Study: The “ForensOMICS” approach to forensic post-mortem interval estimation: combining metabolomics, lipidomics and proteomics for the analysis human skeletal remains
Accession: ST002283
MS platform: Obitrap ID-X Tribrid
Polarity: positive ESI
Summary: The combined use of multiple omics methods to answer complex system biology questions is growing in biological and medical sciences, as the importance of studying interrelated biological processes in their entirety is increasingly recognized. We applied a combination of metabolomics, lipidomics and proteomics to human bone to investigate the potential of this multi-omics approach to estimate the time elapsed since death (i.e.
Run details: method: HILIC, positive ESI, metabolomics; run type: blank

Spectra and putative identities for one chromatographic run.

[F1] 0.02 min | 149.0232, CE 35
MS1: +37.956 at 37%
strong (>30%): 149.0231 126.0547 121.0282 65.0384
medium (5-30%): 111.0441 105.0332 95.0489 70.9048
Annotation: Composition C8H5O3+; not identified further.
Fragment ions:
  65.0384 C5H5+ (C3O3 lost)
  105.0332 C7H5O+ (CO2 lost)
  121.0282 C7H5O2+ (CO lost)
  149.0231 precursor

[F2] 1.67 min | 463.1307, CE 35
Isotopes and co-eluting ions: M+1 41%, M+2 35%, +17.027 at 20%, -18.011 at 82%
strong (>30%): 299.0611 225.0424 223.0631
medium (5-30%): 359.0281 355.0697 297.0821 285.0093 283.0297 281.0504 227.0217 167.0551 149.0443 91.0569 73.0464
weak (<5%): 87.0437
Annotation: Level 2: C23H25F3N2O5S | [M+H-2H2O]+ | CC1CN(c2ccc(OC(F)(F)F)cc2)CC(C)N1S(=O)(=O)c1cccc2c1CC(C(=O)O)C2.
Fragment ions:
  91.0569 C4H11S+
  359.0281 C17H9F2N2O3S+

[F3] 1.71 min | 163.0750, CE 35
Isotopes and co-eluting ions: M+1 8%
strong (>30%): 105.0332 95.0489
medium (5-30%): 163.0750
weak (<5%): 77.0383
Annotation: Composition C10H11O2+; not identified further.
Fragment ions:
  77.0383 C6H5+ (C4H6O2 lost)
  95.0489 C6H7O+ (C4H4O lost)
  105.0332 C7H5O+ (C3H6O lost)
  163.0750 precursor

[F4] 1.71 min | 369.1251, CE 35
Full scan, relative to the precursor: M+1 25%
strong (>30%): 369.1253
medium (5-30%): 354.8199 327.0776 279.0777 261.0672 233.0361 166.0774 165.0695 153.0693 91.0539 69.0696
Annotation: Likely formula C21H21O4P ([M+H]+, ion C21H22O4P+). Class: Organic phosphoric acids and derivatives.
Fragment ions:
  69.0696 C5H9+
  91.0539 C7H7+
  153.0693 C12H9+
  165.0695 C13H9+
  327.0776 C18H16O4P+ (C3H6 lost)
  369.1253 precursor

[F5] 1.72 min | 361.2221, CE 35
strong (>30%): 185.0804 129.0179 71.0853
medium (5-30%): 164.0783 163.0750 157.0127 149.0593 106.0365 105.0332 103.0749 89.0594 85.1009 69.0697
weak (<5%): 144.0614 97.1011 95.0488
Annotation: [M+H]+ of C18H32O7: Tributyl citrate, CCCCOC(=O)CC(O)(CC(=O)OCCCC)C(=O)OCCCC, or an isomer much like it.
Possible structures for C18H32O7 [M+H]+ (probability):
  Tributyl citrate, CCCCOC(=O)CC(O)(CC(=O)OCCCC)C(=O)OCCCC 37%
  dibutyl 2-(1-butylperoxyethenyl)-2-hydroxybutanedioate, C=C(OOCCCC)C(O)(CC(=O)OCCCC)C(=O)OCCCC 10%
  tris(2-methylpropyl) 2-hydroxypropane-1,2,3-tricarboxylate, CC(C)COC(=O)CC(O)(CC(=O)OCC(C)C)C(=O)OCC(C)C 7%
  none of these 46%
Fragment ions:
  69.0697 C5H9+
  71.0853 C5H11+
  85.1009 C6H13+
  89.0594 C4H9O2+
  95.0488 C6H7O+
  97.1011 C7H13+
  103.0749 C5H11O2+
  105.0332 C7H5O+
  129.0179 C5H5O4+
  149.0593 C9H9O2+
  157.0127 C6H5O5+
  163.0750 C10H11O2+
  185.0804 C9H13O4+

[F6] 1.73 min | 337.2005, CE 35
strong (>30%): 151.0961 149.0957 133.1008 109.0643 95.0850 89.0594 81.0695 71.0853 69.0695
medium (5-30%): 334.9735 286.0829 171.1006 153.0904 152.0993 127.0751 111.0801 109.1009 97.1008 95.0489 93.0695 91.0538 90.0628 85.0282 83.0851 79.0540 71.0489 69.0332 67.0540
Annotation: Likely formula C19H28O5 ([M+H]+, ion C19H29O5+).
Possible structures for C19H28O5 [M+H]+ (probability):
  COC(=O)CC1CCC2(CC1)OOC1(O2)C2CC3CC(C2)CC1C3 12%
  none of these 88%
Fragment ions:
  67.0540 C5H7+
  69.0332 C4H5O+
  69.0695 C5H9+
  71.0489 C4H7O+
  71.0853 C5H11+
  79.0540 C6H7+
  81.0695 C6H9+
  83.0851 C6H11+
  85.0282 C4H5O2+
  91.0538 C7H7+
  93.0695 C7H9+
  95.0489 C6H7O+
  95.0850 C7H11+
  97.1008 C7H13+
  109.0643 C7H9O+
  109.1009 C8H13+
  111.0801 C7H11O+
  127.0751 C7H11O2+
  133.1008 C10H13+
  149.0957 C10H13O+
  151.0961 C6H15O4+
  153.0904 C9H13O2+
  171.1006 C9H15O3+

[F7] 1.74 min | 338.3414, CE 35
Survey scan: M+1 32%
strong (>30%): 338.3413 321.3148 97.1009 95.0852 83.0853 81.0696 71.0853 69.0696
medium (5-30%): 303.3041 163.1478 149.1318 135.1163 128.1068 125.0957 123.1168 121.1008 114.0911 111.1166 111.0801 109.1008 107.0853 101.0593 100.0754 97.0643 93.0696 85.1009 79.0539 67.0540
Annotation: Tentative composition C22H44NO+.
Fragment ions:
  67.0540 C5H7+
  69.0696 C5H9+
  71.0853 C5H11+
  79.0539 C6H7+
  81.0696 C6H9+
  83.0853 C6H11+
  85.1009 C6H13+
  93.0696 C7H9+
  95.0852 C7H11+
  97.0643 C6H9O+
  97.1009 C7H13+
  100.0754 C5H10NO+
  107.0853 C8H11+
  109.1008 C8H13+
  111.0801 C7H11O+
  111.1166 C8H15+
  114.0911 C6H12NO+
  121.1008 C9H13+
  123.1168 C9H15+
  125.0957 C8H13O+
  128.1068 C7H14NO+
  135.1163 C10H15+
  149.1318 C11H17+
  163.1478 C12H19+
  303.3041 C22H39+ (H2O + NH3 lost)
  321.3148 C22H41O+ (NH3 lost)
  338.3413 precursor

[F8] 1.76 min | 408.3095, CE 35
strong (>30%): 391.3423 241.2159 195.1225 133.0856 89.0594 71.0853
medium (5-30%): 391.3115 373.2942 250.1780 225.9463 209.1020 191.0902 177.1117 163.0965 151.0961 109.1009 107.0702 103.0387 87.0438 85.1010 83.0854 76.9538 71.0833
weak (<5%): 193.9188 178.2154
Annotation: Best formula C22H43NO4 as [M+Na]+; not identified further.
Fragment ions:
  71.0853 C5H11+
  83.0854 C6H11+
  85.1010 C6H13+
  87.0438 C4H7O2+
  103.0387 C4H7O3+
  107.0702 C4H11O3+
  109.1009 C8H13+
  151.0961 C6H15O4+
  163.0965 C7H15O4+
  241.2159 C15H29O2+
  250.1780 C13H25NNaO2+

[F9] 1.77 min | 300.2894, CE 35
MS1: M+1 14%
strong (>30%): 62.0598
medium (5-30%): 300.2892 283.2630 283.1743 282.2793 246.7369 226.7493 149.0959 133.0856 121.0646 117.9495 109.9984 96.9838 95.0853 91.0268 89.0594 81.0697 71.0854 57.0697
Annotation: Lipid: NAE 16:0 (C18H37NO2, [M+H]+).
Fragment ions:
  57.0697 C4H9+
  62.0598 C2H8NO+
  71.0854 C5H11+
  81.0697 C6H9+
  95.0853 C7H11+
  282.2793 C18H36NO+ (H2O lost)
  283.2630 C18H35O2+ (NH3 lost)
  300.2892 precursor

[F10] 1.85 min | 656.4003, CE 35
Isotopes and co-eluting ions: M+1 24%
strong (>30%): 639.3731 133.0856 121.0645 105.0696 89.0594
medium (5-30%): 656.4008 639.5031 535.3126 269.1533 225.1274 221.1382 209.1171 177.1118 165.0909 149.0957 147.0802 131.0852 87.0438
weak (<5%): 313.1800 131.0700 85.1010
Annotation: Likely formula C34H54O11 ([M+NH4]+, ion C34H58NO11+).
Possible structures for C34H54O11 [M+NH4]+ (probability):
  CC(c1ccccc1)c1ccc(OCCOCCOCCOCCOCCOCCOCCOCCOCCOCCO)cc1 (in silico) 8%
  CC(c1ccccc1)c1ccccc1OCCOCCOCCOCCOCCOCCOCCOCCOCCOCCO (in silico) 3%
  none of these 89%
Fragment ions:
  85.1010 C6H13+
  87.0438 C4H7O2+
  89.0594 C4H9O2+
  105.0696 C8H9+
  121.0645 C8H9O+
  131.0700 C6H11O3+
  131.0852 C10H11+
  133.0856 C6H13O3+
  147.0802 C10H11O+
  149.0957 C10H13O+
  165.0909 C10H13O2+
  177.1118 C8H17O4+
  209.1171 C12H17O3+
  221.1382 C10H21O5+
  225.1274 C16H17O+
  269.1533 C18H21O2+
  313.1800 C20H25O3+
  639.3731 C34H55O11+ (NH3 lost)
  656.4008 precursor

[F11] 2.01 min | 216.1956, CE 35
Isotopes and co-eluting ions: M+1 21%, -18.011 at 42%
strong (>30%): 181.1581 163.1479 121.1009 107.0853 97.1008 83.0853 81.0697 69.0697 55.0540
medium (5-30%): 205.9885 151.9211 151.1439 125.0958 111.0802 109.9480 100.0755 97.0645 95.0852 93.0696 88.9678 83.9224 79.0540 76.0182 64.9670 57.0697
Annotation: Composition C12H26NO2+; not identified further.
Possible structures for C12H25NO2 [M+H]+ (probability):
  12-hydroxydodecanamide, NC(=O)CCCCCCCCCCCO 11%
  3-hydroxydodecanamide, CCCCCCCCCC(O)CC(N)=O 7%
  none of these 82%
Fragment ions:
  55.0540 C4H7+
  57.0697 C4H9+
  69.0697 C5H9+
  79.0540 C6H7+
  81.0697 C6H9+
  83.0853 C6H11+
  93.0696 C7H9+
  95.0852 C7H11+
  97.0645 C6H9O+
  97.1008 C7H13+
  100.0755 C5H10NO+
  107.0853 C8H11+
  111.0802 C7H11O+
  121.1009 C9H13+ (C3H13NO2 lost)
  163.1479 C12H19+ (2 H2O + NH3 lost)
  181.1581 C12H21O+ (H2O + NH3 lost)

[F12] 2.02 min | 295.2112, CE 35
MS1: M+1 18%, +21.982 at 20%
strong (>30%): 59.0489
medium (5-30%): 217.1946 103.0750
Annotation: Likely formula C14H30O6 ([M+H]+, ion C14H31O6+).
Possible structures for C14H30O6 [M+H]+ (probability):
  COCCOCCCOCCCOCCOCCOC (in silico) 8%
  CC(O)COCC(C)OCCOC(C)COCC(C)O 6%
  CC(O)COC(C)COCCOCC(C)OCC(C)O 5%
  OCCCOCCCOCCCOCCOCCCO (in silico) 3%
  none of these 78%
Fragment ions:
  59.0489 C3H7O+
  103.0750 C5H11O2+

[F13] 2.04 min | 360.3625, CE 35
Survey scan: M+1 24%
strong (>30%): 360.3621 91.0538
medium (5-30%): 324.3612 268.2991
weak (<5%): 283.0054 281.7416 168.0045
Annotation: [M]+ of C25H46N: Cetalkonium, CCCCCCCCCCCCCCCC[N+](C)(C)Cc1ccccc1, or an isomer much like it. Class: Benzene and substituted derivatives.
Possible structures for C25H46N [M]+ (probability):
  Cetalkonium, CCCCCCCCCCCCCCCC[N+](C)(C)Cc1ccccc1 95%
  none of these 5%
Fragment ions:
  91.0538 C7H7+
  268.2991 C18H38N+ (C7H8 lost)
  360.3621 precursor

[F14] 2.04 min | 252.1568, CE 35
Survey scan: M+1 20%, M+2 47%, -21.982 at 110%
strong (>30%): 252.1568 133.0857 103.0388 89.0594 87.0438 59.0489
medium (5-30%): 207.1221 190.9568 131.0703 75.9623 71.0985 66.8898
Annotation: Likely formula C12H23NO3 ([M+Na]+, ion C12H23NNaO3+). This ion alone may not settle the call.
Fragment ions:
  59.0489 C3H7O+
  87.0438 C4H7O2+
  103.0388 C4H7O3+
  131.0703 C6H11O3+
  252.1568 precursor

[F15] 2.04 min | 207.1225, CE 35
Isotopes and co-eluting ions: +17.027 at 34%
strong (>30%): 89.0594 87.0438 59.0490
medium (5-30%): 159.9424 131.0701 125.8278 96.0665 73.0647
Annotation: Likely formula C9H18O5 ([M+H]+, ion C9H19O5+).
Possible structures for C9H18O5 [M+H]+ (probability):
  methyl 3-[2-(2-methoxyethoxy)ethoxy]propanoate, COCCOCCOCCC(=O)OC 6%
  2-[2-[2-(2-methoxyethoxy)ethoxy]ethoxy]acetaldehyde, COCCOCCOCCOCC=O 4%
  none of these 90%
Fragment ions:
  59.0490 C3H7O+
  73.0647 C4H9O+
  87.0438 C4H7O2+
  89.0594 C4H9O2+
  131.0701 C6H11O3+ (C3H8O2 lost)

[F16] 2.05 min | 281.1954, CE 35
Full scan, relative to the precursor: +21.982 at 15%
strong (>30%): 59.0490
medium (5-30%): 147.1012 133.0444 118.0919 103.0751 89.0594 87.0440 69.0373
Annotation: Likely formula C13H28O6 ([M+H]+, ion C13H29O6+).
Fragment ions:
  59.0490 C3H7O+
  87.0440 C4H7O2+
  89.0594 C4H9O2+
  103.0751 C5H11O2+
  147.1012 C7H15O3+

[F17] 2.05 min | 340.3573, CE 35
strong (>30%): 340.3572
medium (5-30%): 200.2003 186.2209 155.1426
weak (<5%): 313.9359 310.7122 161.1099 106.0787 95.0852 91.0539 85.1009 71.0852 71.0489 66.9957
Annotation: Composition C22H46NO+; not identified further.
Fragment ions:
  71.0489 C4H7O+
  71.0852 C5H11+
  85.1009 C6H13+
  95.0852 C7H11+
  155.1426 C10H19O+
  186.2209 C12H28N+
  200.2003 C12H26NO+
  340.3572 precursor

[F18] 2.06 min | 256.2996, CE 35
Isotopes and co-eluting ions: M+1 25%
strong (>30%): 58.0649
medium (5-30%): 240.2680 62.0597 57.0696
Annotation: Composition C17H38N+; not identified further.
Possible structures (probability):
  Trimethyltetradecylammonium, CCCCCCCCCCCCCC[N+](C)(C)C as [M]+ 25%
  N,N-dimethylpentadecan-1-amine, CCCCCCCCCCCCCCCN(C)C as [M+H]+ 3%
  none of these 72%
Fragment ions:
  57.0696 C4H9+
  58.0649 C3H8N+
  240.2680 C16H34N+ (CH4 lost)

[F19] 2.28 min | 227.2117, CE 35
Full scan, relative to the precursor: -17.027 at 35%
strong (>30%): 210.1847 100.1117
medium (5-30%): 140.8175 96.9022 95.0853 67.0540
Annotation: Tentative composition C13H27N2O+.
Fragment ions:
  67.0540 C5H7+
  95.0853 C7H11+
  100.1117 C6H14N+
  210.1847 C13H24NO+ (NH3 lost)

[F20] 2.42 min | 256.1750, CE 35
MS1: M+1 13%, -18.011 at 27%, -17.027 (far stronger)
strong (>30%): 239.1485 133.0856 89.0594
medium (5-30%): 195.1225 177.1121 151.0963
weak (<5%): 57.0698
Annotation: C10H22O6, seen as [M+NH4]+; assigned to pentaethylene glycol, OCCOCCOCCOCCOCCO.
Possible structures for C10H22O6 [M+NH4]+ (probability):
  pentaethylene glycol, OCCOCCOCCOCCOCCO 90%
  none of these 10%
Fragment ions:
  57.0698 C4H9+
  89.0594 C4H9O2+ (piece *CCOCCO)
  133.0856 C6H13O3+ (piece *CCOCCOCCO)
  151.0963 C6H15O4+ (piece *OCCOCCOCCO)
  177.1121 C8H17O4+ (piece *CCOCCOCCOCCO)
  195.1225 C8H19O5+ (piece *OCCOCCOCCOCCO)
  239.1485 C10H23O6+ (NH3 lost)

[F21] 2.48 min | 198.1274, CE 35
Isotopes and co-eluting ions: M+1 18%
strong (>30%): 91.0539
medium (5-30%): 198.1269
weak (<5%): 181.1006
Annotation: Composition C14H16N+; not identified further.
Fragment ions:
  91.0539 C7H7+
  181.1006 C14H13+ (NH3 lost)
  198.1269 precursor

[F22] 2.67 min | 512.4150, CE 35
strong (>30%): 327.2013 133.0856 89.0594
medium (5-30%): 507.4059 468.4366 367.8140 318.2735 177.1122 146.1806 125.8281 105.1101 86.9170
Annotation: Likely formula C26H54O8 ([M+NH4]+, ion C26H58NO8+). Class: Organooxygen compounds.
Possible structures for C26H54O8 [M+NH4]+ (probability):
  Dodecylheptaglycol, CCCCCCCCCCCCOCCOCCOCCOCCOCCOCCOCCO 30%
  CCCCCCCCCCC(C)OCCOCCOCCOCCOCCOCCOCCO (in silico) 5%
  none of these 65%
Fragment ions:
  89.0594 C4H9O2+
  133.0856 C6H13O3+
  177.1122 C8H17O4+
  327.2013 C14H31O8+
